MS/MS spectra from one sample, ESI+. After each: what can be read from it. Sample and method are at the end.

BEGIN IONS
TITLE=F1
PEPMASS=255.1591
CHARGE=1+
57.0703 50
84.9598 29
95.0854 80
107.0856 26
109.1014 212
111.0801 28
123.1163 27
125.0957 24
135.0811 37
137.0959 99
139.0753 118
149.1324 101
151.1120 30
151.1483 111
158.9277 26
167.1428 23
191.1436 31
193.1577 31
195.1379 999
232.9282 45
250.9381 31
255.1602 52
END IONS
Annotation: Likely formula C14H22O4 ([M+H]+, ion C14H23O4+). RT = 4.8 min.
Peak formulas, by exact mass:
57.0703 C4H9+
95.0854 C7H11+
109.1014 C8H13+
137.0959 C9H13O+
139.0753 C8H11O2+
149.1324 C11H17+
151.1483 C11H19+
195.1379 C12H19O2+ (C2H4O2 lost)
255.1602 C14H23O4+ (precursor)

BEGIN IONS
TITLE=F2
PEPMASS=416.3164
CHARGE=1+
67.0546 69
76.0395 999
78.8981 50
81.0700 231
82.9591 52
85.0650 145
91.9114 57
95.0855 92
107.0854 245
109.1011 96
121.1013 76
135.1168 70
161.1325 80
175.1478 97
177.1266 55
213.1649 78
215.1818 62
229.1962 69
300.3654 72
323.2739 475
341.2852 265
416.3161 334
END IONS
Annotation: Composition C26H42NO3+; not identified further. RT = 4.9 min.
Peak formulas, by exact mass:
67.0546 C5H7+
76.0395 C2H6NO2+
81.0700 C6H9+
85.0650 C5H9O+
95.0855 C7H11+
107.0854 C8H11+
109.1011 C8H13+
121.1013 C9H13+
135.1168 C10H15+
161.1325 C12H17+
175.1478 C13H19+
177.1266 C12H17O+
323.2739 C24H35+ (C2H7NO3 lost)
341.2852 C24H37O+ (C2H5NO2 lost)
416.3161 C26H42NO3+ (precursor)

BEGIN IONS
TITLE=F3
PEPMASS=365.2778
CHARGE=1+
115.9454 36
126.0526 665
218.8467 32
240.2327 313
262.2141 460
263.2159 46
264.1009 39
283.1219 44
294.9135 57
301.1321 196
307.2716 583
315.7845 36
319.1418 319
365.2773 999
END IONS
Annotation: Lauramidopropyl betaine, CCCCCCCCCCCC(=O)NCCC[N+](C)(C)CC(=O)[O-] or a close isomer (C19H38N2O3, [M+Na]+). RT = 4.9 min.
Peak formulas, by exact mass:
126.0526 C4H9NNaO2+
240.2327 C15H30NO+
262.2141 C15H29NNaO+
307.2716 C17H36N2NaO+ (C2H2O2 lost)
365.2773 C19H38N2NaO3+ (precursor)
Ranked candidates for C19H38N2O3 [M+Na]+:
91% Lauramidopropyl betaine, CCCCCCCCCCCC(=O)NCCC[N+](C)(C)CC(=O)[O-]
9% none of these

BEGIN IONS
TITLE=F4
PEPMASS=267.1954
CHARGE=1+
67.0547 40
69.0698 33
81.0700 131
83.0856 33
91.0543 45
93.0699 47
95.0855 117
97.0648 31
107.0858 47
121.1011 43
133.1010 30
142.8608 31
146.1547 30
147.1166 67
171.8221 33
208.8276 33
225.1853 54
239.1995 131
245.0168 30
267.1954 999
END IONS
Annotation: Composition C16H27O3+; not identified further. RT = 5.0 min.
Peak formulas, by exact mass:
67.0547 C5H7+
69.0698 C5H9+
81.0700 C6H9+
83.0856 C6H11+
91.0543 C7H7+
93.0699 C7H9+
95.0855 C7H11+
97.0648 C6H9O+
107.0858 C8H11+
121.1011 C9H13+
133.1010 C10H13+
147.1166 C11H15+
225.1853 C14H25O2+ (C2H2O lost)
267.1954 C16H27O3+ (precursor)

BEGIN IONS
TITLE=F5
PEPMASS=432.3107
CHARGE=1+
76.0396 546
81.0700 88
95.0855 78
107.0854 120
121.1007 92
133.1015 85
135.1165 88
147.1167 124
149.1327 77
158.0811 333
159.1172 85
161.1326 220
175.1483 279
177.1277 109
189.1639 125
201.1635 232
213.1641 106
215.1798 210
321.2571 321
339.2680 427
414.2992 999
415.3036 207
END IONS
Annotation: [M+H-H2O]+, C26H43NO5, CC(CCC(=O)NCC(=O)O)C1CCC2C3C(O)CC4CC(O)CCC4(C)C3CCC12C, Glycoursodeoxycholic acid [level 2]. RT = 5.0 min.
Peak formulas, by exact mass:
76.0396 C2H6NO2+
81.0700 C6H9+
95.0855 C7H11+
107.0854 C8H11+
121.1007 C9H13+
133.1015 C10H13+
135.1165 C10H15+
147.1167 C11H15+
149.1327 C11H17+
158.0811 C7H12NO3+
159.1172 C12H15+
161.1326 C12H17+
175.1483 C13H19+
177.1277 C12H17O+
189.1639 C14H21+
201.1635 C15H21+
213.1641 C16H21+
215.1798 C16H23+
321.2571 C24H33+
339.2680 C24H35O+ (C2H7NO3 lost)
414.2992 C26H40NO3+ (H2O lost)

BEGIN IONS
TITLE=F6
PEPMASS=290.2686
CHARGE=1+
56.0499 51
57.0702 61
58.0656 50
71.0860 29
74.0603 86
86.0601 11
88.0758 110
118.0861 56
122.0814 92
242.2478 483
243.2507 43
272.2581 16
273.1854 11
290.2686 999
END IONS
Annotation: Likely formula C16H35NO3 ([M+H]+, ion C16H36NO3+). RT = 5.1 min.
Peak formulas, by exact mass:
56.0499 C3H6N+
57.0702 C4H9+
58.0656 C3H8N+
71.0860 C5H11+
74.0603 C3H8NO+
88.0758 C4H10NO+
118.0861 C5H12NO2+
122.0814 C4H12NO3+
242.2478 C15H32NO+ (CH4O2 lost)
290.2686 C16H36NO3+ (precursor)
Ranked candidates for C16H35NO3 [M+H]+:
49% N,N-bis(2-hydroxyethyl)dodecan-1-amine oxide, CCCCCCCCCCCC[N+]([O-])(CCO)CCO
51% none of these

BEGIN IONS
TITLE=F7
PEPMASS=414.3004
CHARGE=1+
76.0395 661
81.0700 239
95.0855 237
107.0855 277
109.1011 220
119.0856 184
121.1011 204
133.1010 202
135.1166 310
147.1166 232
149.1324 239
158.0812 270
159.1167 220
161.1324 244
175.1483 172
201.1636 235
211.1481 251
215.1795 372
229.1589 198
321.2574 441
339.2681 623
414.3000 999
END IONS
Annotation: Composition C26H40NO3+; not identified further. RT = 5.1 min.
Peak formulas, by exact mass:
76.0395 C2H6NO2+
81.0700 C6H9+
95.0855 C7H11+
107.0855 C8H11+
109.1011 C8H13+
119.0856 C9H11+
121.1011 C9H13+
133.1010 C10H13+
135.1166 C10H15+
147.1166 C11H15+
149.1324 C11H17+
158.0812 C7H12NO3+
159.1167 C12H15+
161.1324 C12H17+
175.1483 C13H19+
201.1636 C15H21+
211.1481 C16H19+
215.1795 C16H23+
229.1589 C16H21O+
321.2574 C24H33+ (C2H7NO3 lost)
339.2681 C24H35O+ (C2H5NO2 lost)
414.3000 C26H40NO3+ (precursor)

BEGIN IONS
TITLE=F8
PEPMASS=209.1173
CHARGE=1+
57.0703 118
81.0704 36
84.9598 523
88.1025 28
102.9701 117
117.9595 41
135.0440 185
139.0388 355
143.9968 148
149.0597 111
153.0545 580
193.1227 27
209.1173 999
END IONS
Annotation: Composition C12H17O3+; not identified further. RT = 5.2 min.
Peak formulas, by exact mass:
57.0703 C4H9+
81.0704 C6H9+
135.0440 C8H7O2+ (C4H10O lost)
139.0388 C7H7O3+ (C5H10 lost)
149.0597 C9H9O2+ (C3H8O lost)
153.0545 C8H9O3+ (C4H8 lost)
209.1173 C12H17O3+ (precursor)
Ranked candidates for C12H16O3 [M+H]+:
11% 1-(2,4-dihydroxyphenyl)-3-methylpentan-1-one, CCC(C)CC(=O)c1ccc(O)cc1O
3% 1-(2,4-dihydroxyphenyl)-3,3-dimethylbutan-1-one, CC(C)(C)CC(=O)c1ccc(O)cc1O
86% none of these

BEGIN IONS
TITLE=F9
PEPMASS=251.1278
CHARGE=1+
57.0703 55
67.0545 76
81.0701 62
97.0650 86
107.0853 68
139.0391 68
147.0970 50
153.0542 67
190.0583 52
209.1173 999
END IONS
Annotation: Composition C14H19O4+; not identified further. RT = 5.2 min.
Peak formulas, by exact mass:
57.0703 C4H9+
67.0545 C5H7+
81.0701 C6H9+
97.0650 C6H9O+
107.0853 C8H11+
139.0391 C7H7O3+
153.0542 C8H9O3+ (C6H10O lost)
209.1173 C12H17O3+ (C2H2O lost)
Ranked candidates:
12% CCCCCc1oc(CCC(=O)O)c(C(=O)O)c1C as [M+H-H2O]+
10% (7-methoxy-2,2-dimethyl-3,4-dihydrochromen-6-yl) acetate, COc1cc2c(cc1OC(C)=O)CCC(C)(C)O2 as [M+H]+
78% none of these

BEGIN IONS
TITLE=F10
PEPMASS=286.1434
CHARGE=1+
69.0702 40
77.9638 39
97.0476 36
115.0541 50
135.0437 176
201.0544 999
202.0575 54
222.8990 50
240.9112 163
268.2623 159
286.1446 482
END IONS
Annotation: Composition C17H20NO3+; not identified further. Likely class: Benzodioxoles. RT = 5.3 min.
Peak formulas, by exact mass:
69.0702 C5H9+
115.0541 C9H7+
135.0437 C8H7O2+
201.0544 C12H9O3+ (C5H11N lost)
286.1446 C17H20NO3+ (precursor)

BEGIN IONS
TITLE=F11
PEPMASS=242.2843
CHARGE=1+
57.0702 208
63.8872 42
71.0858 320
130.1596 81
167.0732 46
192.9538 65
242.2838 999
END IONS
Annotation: Composition C16H36N+; not identified further. RT = 5.4 min.
Peak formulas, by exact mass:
57.0702 C4H9+
71.0858 C5H11+
130.1596 C8H20N+
242.2838 C16H36N+ (precursor)

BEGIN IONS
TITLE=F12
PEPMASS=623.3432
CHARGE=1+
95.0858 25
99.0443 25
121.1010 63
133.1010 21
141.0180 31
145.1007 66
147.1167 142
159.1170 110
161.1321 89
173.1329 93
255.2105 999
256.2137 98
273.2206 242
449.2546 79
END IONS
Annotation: Likely formula C33H50O11 ([M+H]+, ion C33H51O11+). Likely class: Steroids and steroid derivatives. RT = 5.4 min.
Peak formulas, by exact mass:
121.1010 C9H13+
145.1007 C11H13+
147.1167 C11H15+
159.1170 C12H15+
161.1321 C12H17+
173.1329 C13H17+
255.2105 C19H27+
273.2206 C19H29O+
449.2546 C25H37O7+
Ranked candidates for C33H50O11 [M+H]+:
14% CC1C2C(CC3C4CCC5CC(OC6OC(C(=O)O)C(O)C(O)C6O)CCC5(C)C4CCC32C)OC12CCC(C(=O)O)CO2 (in silico)
86% none of these

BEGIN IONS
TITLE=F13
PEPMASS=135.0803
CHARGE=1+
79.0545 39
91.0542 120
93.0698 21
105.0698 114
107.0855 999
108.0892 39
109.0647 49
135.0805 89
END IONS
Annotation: Composition C9H11O+; not identified further. Likely class: Benzene and substituted derivatives. RT = 5.5 min.
Peak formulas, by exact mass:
91.0542 C7H7+ (C2H4O lost)
105.0698 C8H9+ (CH2O lost)
107.0855 C8H11+ (CO lost)
109.0647 C7H9O+ (C2H2 lost)
135.0805 C9H11O+ (precursor)

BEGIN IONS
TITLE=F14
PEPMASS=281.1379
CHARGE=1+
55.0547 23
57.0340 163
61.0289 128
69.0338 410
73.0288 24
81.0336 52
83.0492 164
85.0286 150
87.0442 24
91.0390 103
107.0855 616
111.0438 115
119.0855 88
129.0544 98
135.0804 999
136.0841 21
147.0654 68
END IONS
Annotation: Composition C15H21O5+; not identified further. RT = 5.6 min.
Peak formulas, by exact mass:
57.0340 C3H5O+
61.0289 C2H5O2+
69.0338 C4H5O+
81.0336 C5H5O+
83.0492 C5H7O+
85.0286 C4H5O2+
91.0390 C3H7O3+
107.0855 C8H11+
111.0438 C6H7O2+
119.0855 C9H11+
129.0544 C6H9O3+
135.0804 C9H11O+
147.0654 C6H11O4+
Ranked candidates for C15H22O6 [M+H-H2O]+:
27% Cc1ccc(C2OC(CO)C(O)C(C(O)CO)O2)cc1C
9% Cc1ccc(C2OCC(O)C(C(O)C(O)CO)O2)cc1C
7% Cc1ccc(C2OCC(O)C(C(O)C(O)CO)O2)c(C)c1
57% none of these

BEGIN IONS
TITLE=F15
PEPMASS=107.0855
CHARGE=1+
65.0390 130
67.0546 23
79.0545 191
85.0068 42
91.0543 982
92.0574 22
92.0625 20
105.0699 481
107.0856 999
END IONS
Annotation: Composition C8H11+; not identified further. RT = 5.6 min.
Peak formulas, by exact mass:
65.0390 C5H5+ (C3H6 lost)
79.0545 C6H7+ (C2H4 lost)
91.0543 C7H7+ (CH4 lost)
107.0856 C8H11+ (precursor)

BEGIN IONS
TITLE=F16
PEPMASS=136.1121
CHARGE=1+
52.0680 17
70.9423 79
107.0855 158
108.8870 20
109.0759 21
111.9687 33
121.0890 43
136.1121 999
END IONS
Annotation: Composition C9H14N+; not identified further. RT = 5.7 min.
Peak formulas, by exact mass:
107.0855 C8H11+ (CH3N lost)
121.0890 C8H11N+•
136.1121 C9H14N+ (precursor)

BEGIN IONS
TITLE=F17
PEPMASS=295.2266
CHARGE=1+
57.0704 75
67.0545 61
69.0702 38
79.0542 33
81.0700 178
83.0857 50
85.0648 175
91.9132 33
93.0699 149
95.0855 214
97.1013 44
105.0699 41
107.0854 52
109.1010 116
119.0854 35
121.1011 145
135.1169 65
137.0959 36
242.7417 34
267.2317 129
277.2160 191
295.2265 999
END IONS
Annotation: Composition C18H31O3+; not identified further. RT = 5.7 min.
Peak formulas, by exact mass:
57.0704 C4H9+
67.0545 C5H7+
69.0702 C5H9+
79.0542 C6H7+
81.0700 C6H9+
83.0857 C6H11+
85.0648 C5H9O+
93.0699 C7H9+
95.0855 C7H11+
97.1013 C7H13+
105.0699 C8H9+
107.0854 C8H11+
109.1010 C8H13+
119.0854 C9H11+
121.1011 C9H13+
135.1169 C10H15+
137.0959 C9H13O+
267.2317 C17H31O2+ (CO lost)
277.2160 C18H29O2+ (H2O lost)
295.2265 C18H31O3+ (precursor)

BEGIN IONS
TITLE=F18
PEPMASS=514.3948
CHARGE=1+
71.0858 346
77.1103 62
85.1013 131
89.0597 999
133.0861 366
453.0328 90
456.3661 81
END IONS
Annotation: Likely formula C25H52O9 ([M+NH4]+, ion C25H56NO9+). RT = 5.9 min.
Peak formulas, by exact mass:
71.0858 C5H11+
85.1013 C6H13+
89.0597 C4H9O2+
133.0861 C6H13O3+
Ranked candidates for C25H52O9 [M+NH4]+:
46% CCCCCCCCCOCCOCCOCCOCCOCCOCCOCCOCCO
3% CC(C)CCCCCCOCCOCCOCCOCCOCCOCCOCCOCCO (in silico)
51% none of these

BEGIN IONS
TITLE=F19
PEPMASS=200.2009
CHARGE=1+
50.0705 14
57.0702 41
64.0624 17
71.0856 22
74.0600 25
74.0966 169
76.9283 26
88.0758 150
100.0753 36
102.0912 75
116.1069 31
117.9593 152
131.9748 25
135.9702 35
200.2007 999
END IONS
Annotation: Likely formula C12H25NO ([M+H]+, ion C12H26NO+). Likely class: Fatty Acyls. RT = 6.0 min.
Peak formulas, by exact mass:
57.0702 C4H9+
71.0856 C5H11+
74.0600 C3H8NO+
74.0966 C4H12N+
88.0758 C4H10NO+
100.0753 C5H10NO+
102.0912 C5H12NO+ (C7H14 lost)
116.1069 C6H14NO+ (C6H12 lost)
200.2007 C12H26NO+ (precursor)
Ranked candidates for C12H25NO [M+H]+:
9% N,N-diethyloctanamide, CCCCCCCC(=O)N(CC)CC
7% Dodecanamide, CCCCCCCCCCCC(N)=O
84% none of these

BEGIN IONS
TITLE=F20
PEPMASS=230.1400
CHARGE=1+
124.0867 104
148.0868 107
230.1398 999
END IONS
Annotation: Composition C12H16N5+; not identified further. RT = 6.0 min.
Peak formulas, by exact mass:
124.0867 C6H10N3+
148.0868 C8H10N3+ (C4H6N2 lost)
230.1398 C12H16N5+ (precursor)

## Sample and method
Species: Homo sapiens
Instrument: Q Exactive
Method: C18 positive mode Q Exactive
Clinical group: sleep deprivation
Extract: methanol-water (4:1)
Time: Visit2
Sampling clock time: 17:20
Material: blood plasma
Title: ONR Primary - Human-Plasma
Accession: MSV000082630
